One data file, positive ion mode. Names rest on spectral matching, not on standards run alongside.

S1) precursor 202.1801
m/z: 60.0442; Int: 4 C2H6NO+ / m/z: 62.0598; Int: 38 C2H8NO+ / m/z: 81.0695; Int: 4 C6H9+ / m/z: 83.0488; Int: 6 / m/z: 84.0441; Int: 5 / m/z: 85.0645; Int: 10 C5H9O+ / m/z: 86.0598; Int: 4 / m/z: 98.0597; Int: 7 / m/z: 99.0438; Int: 4 / m/z: 100.0753; Int: 4 / m/z: 102.0911; Int: 80 C5H12NO+ / m/z: 110.0598; Int: 4 / m/z: 111.0438; Int: 4 / m/z: 123.1165; Int: 5 C9H15+ (loss of C2H9NO2) / m/z: 124.0756; Int: 4 / m/z: 128.0704; Int: 8 / m/z: 142.0860; Int: 5 / m/z: 202.1800; Int: 100 C11H24NO2+ precursor
Interpretation: C11H23NO2, [M+H]+: 4-Hydroxy-1-(2-hydroxyethyl)-2,2,6,6-tetramethylpiperidine or an isomer (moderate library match). CC1(C)CC(O)CC(C)(C)N1CCO. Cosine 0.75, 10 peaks. tR 0.7 min.

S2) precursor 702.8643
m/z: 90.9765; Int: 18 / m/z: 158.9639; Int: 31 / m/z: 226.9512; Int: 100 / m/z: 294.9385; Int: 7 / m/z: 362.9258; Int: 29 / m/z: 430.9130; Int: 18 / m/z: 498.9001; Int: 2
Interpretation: Unassigned. tR 0.6 min.

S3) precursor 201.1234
m/z: 70.0649; Int: 21 C4H8N+ / m/z: 72.0805; Int: 5 C4H10N+ / m/z: 84.0441; Int: 8 C4H6NO+ / m/z: 84.0805; Int: 4 C5H10N+ / m/z: 86.0961; Int: 4 C5H12N+ / m/z: 93.0697; Int: 4 C7H9+ / m/z: 95.0489; Int: 5 C6H7O+ / m/z: 98.0598; Int: 5 C5H8NO+ / m/z: 98.9839; Int: 21 / m/z: 103.0387; Int: 4 C4H7O3+ (loss of C5H10N2) / m/z: 111.0439; Int: 5 C6H7O2+ (loss of C3H10N2O) / m/z: 137.0708; Int: 13 C7H9N2O+ (loss of C2H8O2) / m/z: 150.0786; Int: 9 C8H10N2O+• / m/z: 155.0813; Int: 4 C7H11N2O2+ (loss of C2H6O) / m/z: 165.1020; Int: 6 C9H13N2O+ (loss of 2 H2O) / m/z: 183.1126; Int: 5 C9H15N2O2+ (loss of H2O) / m/z: 186.0997; Int: 85 / m/z: 201.1232; Int: 100 C9H17N2O3+ precursor
Interpretation: The ion is C9H17N2O3+. tR 0.7 min.

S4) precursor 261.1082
m/z: 126.0548; Int: 2 C6H8NO2+ / m/z: 152.0577; Int: 1 / m/z: 153.0656; Int: 5 C7H9N2O2+ / m/z: 154.0496; Int: 1 C7H8NO3+ / m/z: 154.0735; Int: 2 C7H10N2O2+• / m/z: 167.0812; Int: 4 C8H11N2O2+ (loss of C2H6O4) / m/z: 168.0652; Int: 1 C8H10NO3+ (loss of C2H7NO3) / m/z: 197.0556; Int: 2 C8H9N2O4+ (loss of C2H8O2) / m/z: 198.0632; Int: 2 C8H10N2O4+• / m/z: 198.0756; Int: 1 C9H12NO4+ (loss of CH5NO2) / m/z: 200.0790; Int: 2 C8H12N2O4+• / m/z: 202.0945; Int: 16 / m/z: 213.0866; Int: 5 C9H13N2O4+ (loss of CH4O2) / m/z: 215.1025; Int: 1 C9H15N2O4+ (loss of CH2O2) / m/z: 225.0867; Int: 2 C10H13N2O4+ (loss of 2 H2O) / m/z: 243.1385; Int: 2 / m/z: 246.0845; Int: 12 C9H14N2O6+• / m/z: 261.1078; Int: 100 C10H17N2O6+ precursor
Interpretation: Likely formula C10H16N2O6 ([M+H]+, ion C10H17N2O6+). Likely class: Carboxylic acids and derivatives. tR 0.6 min.
Chance of each structure for C10H16N2O6 [M+H]+: COC1=C(N)CC(O)(CO)C(O)C1=NCC(=O)O (in silico): 12%; COC1=C(N)C(O)C(O)(CO)CC1=NCC(=O)O (in silico): 7%; not listed: 81%

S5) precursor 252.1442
m/z: 57.0333; Int: 1 / m/z: 60.0806; Int: 2 / m/z: 73.0281; Int: 2 / m/z: 86.0960; Int: 3 / m/z: 104.1066; Int: 100 C5H14NO+ / m/z: 132.1016; Int: 16 C6H14NO2+ / m/z: 234.0755; Int: 2 / m/z: 252.1439; Int: 59 C10H22NO6+ precursor
Interpretation: Best ion formula, uncertain: C10H22NO6+. tR 0.6 min.

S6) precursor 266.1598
m/z: 57.0333; Int: 11 C3H5O+ / m/z: 59.0490; Int: 1 / m/z: 60.0806; Int: 2 / m/z: 73.0281; Int: 11 C3H5O2+ / m/z: 75.0438; Int: 4 C3H7O2+ / m/z: 89.0595; Int: 1 / m/z: 101.0595; Int: 3 C5H9O2+ / m/z: 103.0387; Int: 18 C4H7O3+ / m/z: 104.1068; Int: 4 / m/z: 147.0650; Int: 2 C6H11O4+ / m/z: 175.0599; Int: 2 / m/z: 177.1146; Int: 1 / m/z: 248.1124; Int: 1 / m/z: 266.1598; Int: 100 C11H24NO6+ precursor
Interpretation: The ion is best explained as C11H24NO6+. tR 0.7 min.

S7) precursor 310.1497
m/z: 58.0650; Int: 7 C3H8N+ / m/z: 73.0645; Int: 7 C4H9O+ / m/z: 74.0598; Int: 18 C3H8NO+ / m/z: 87.0438; Int: 14 C4H7O2+ / m/z: 88.0755; Int: 7 C4H10NO+ / m/z: 95.0489; Int: 7 C6H7O+ / m/z: 98.0598; Int: 10 C5H8NO+ / m/z: 113.0595; Int: 7 C6H9O2+ / m/z: 116.0704; Int: 11 C5H10NO2+ / m/z: 127.0388; Int: 8 C6H7O3+ / m/z: 130.0861; Int: 49 C6H12NO2+ / m/z: 131.0701; Int: 9 C6H11O3+ / m/z: 139.0388; Int: 7 C7H7O3+ / m/z: 260.1129; Int: 13 C11H18NO6+ (loss of CH6O2) / m/z: 274.1285; Int: 13 C12H20NO6+ (loss of 2 H2O) / m/z: 278.1234; Int: 14 C11H20NO7+ (loss of CH4O) / m/z: 292.1389; Int: 63 C12H22NO7+ (loss of H2O) / m/z: 310.1495; Int: 100 C12H24NO8+ precursor
Interpretation: The ion is C12H24NO8+. tR 0.7 min.

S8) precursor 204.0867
m/z: 60.0442; Int: 8 C2H6NO+ / m/z: 61.0282; Int: 5 C2H5O2+ / m/z: 69.0333; Int: 7 C4H5O+ / m/z: 71.0489; Int: 5 C4H7O+ / m/z: 81.0332; Int: 6 C5H5O+ / m/z: 84.0441; Int: 77 C4H6NO+ / m/z: 85.0281; Int: 9 C4H5O2+ / m/z: 96.0441; Int: 24 C5H6NO+ / m/z: 97.0281; Int: 11 C5H5O2+ / m/z: 98.0598; Int: 20 C5H8NO+ / m/z: 109.0282; Int: 7 C6H5O2+ (loss of C2H9NO3) / m/z: 126.0548; Int: 77 C6H8NO2+ (loss of C2H6O3) / m/z: 127.0388; Int: 5 C6H7O3+ (loss of C2H7NO2) / m/z: 138.0548; Int: 100 C7H8NO2+ (loss of CH6O3) / m/z: 144.0653; Int: 44 C6H10NO3+ (loss of C2H4O2) / m/z: 168.0653; Int: 9 C8H10NO3+ (loss of 2 H2O) / m/z: 186.0759; Int: 7 C8H12NO4+ (loss of H2O) / m/z: 204.0864; Int: 6 C8H14NO5+ precursor
Interpretation: C8H15NO6, seen as [M+H-H2O]+. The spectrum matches N-acetylglucosamine, O1C(O)C(N=C(C)O)C(O)C(O)C1CO (MSI level 2). Could also be N-Acetyl-D-Mannosamine (CC(=O)NC(C=O)C(O)C(O)C(O)CO). Belongs to Organooxygen compounds. tR 0.7 min.

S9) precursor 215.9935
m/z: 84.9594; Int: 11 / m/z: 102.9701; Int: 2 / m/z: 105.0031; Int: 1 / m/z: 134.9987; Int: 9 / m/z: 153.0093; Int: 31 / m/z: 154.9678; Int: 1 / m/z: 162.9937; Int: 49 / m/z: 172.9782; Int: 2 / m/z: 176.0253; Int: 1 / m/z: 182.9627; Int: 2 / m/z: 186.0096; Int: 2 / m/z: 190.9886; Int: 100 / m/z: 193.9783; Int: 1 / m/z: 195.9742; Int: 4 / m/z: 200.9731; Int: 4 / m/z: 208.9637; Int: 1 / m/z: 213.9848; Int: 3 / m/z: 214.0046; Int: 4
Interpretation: No annotation. tR 0.5 min.

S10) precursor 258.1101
m/z: 60.0806; Int: 4 C3H10N+ / m/z: 86.0962; Int: 13 C5H12N+ / m/z: 104.1068; Int: 100 C5H14NO+ / m/z: 124.9997; Int: 19 C2H6O4P+ / m/z: 184.0731; Int: 13 C5H15NO4P+ (loss of C3H6O2) / m/z: 258.1100; Int: 17 C8H21NO6P+ precursor
Interpretation: Glycero-3-phosphocholine, C8H20NO6P, [M+H]+, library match (level 2). SMILES C[N+](C)(C)CCOP(=O)([O-])OCC(O)CO. (Lipids and lipid-like molecules / Glycerophospholipids). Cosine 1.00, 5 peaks. tR 0.6 min.

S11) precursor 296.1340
m/z: 60.0442; Int: 14 C2H6NO+ / m/z: 74.0598; Int: 23 C3H8NO+ / m/z: 84.0441; Int: 10 C4H6NO+ / m/z: 98.0597; Int: 12 C5H8NO+ / m/z: 99.0438; Int: 10 C5H7O2+ / m/z: 102.0547; Int: 28 C4H8NO2+ / m/z: 116.0703; Int: 28 C5H10NO2+ / m/z: 126.0547; Int: 11 C6H8NO2+ / m/z: 144.0654; Int: 8 C6H10NO3+ / m/z: 210.0759; Int: 8 C10H12NO4+ (loss of CH10O4) / m/z: 228.0864; Int: 10 C10H14NO5+ (loss of CH8O3) / m/z: 242.1021; Int: 9 C11H16NO5+ (loss of 3 H2O) / m/z: 246.0968; Int: 10 C10H16NO6+ (loss of CH6O2) / m/z: 260.1127; Int: 37 C11H18NO6+ (loss of 2 H2O) / m/z: 264.1075; Int: 11 C10H18NO7+ (loss of CH4O) / m/z: 278.1031; Int: 8 / m/z: 278.1233; Int: 99 C11H20NO7+ (loss of H2O) / m/z: 296.1339; Int: 100 C11H22NO8+ precursor
Interpretation: Likely formula C11H21NO8 ([M+H]+, ion C11H22NO8+). tR 0.7 min.

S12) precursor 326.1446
m/z: 60.0442; Int: 21 C2H6NO+ / m/z: 72.0441; Int: 6 C3H6NO+ / m/z: 74.0598; Int: 8 C3H8NO+ / m/z: 85.0281; Int: 8 C4H5O2+ / m/z: 87.0438; Int: 5 C4H7O2+ / m/z: 90.0547; Int: 9 C3H8NO2+ / m/z: 104.0703; Int: 7 C4H10NO2+ / m/z: 110.0598; Int: 6 C6H8NO+ / m/z: 114.0547; Int: 6 C5H8NO2+ / m/z: 132.0653; Int: 7 C5H10NO3+ / m/z: 146.0809; Int: 21 C6H12NO3+ / m/z: 160.0966; Int: 6 C7H14NO3+ / m/z: 258.0970; Int: 5 C11H16NO6+ (loss of CH8O3) / m/z: 276.1076; Int: 10 C11H18NO7+ (loss of CH6O2) / m/z: 290.1231; Int: 16 C12H20NO7+ (loss of 2 H2O) / m/z: 294.1180; Int: 11 C11H20NO8+ (loss of CH4O) / m/z: 308.1338; Int: 52 C12H22NO8+ (loss of H2O) / m/z: 326.1443; Int: 100 C12H24NO9+ precursor
Interpretation: Likely formula C12H23NO9 ([M+H]+, ion C12H24NO9+). Likely class: Organooxygen compounds. tR 0.7 min.

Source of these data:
Mass spectrometer: Orbitrap Fusion Lumos
Material: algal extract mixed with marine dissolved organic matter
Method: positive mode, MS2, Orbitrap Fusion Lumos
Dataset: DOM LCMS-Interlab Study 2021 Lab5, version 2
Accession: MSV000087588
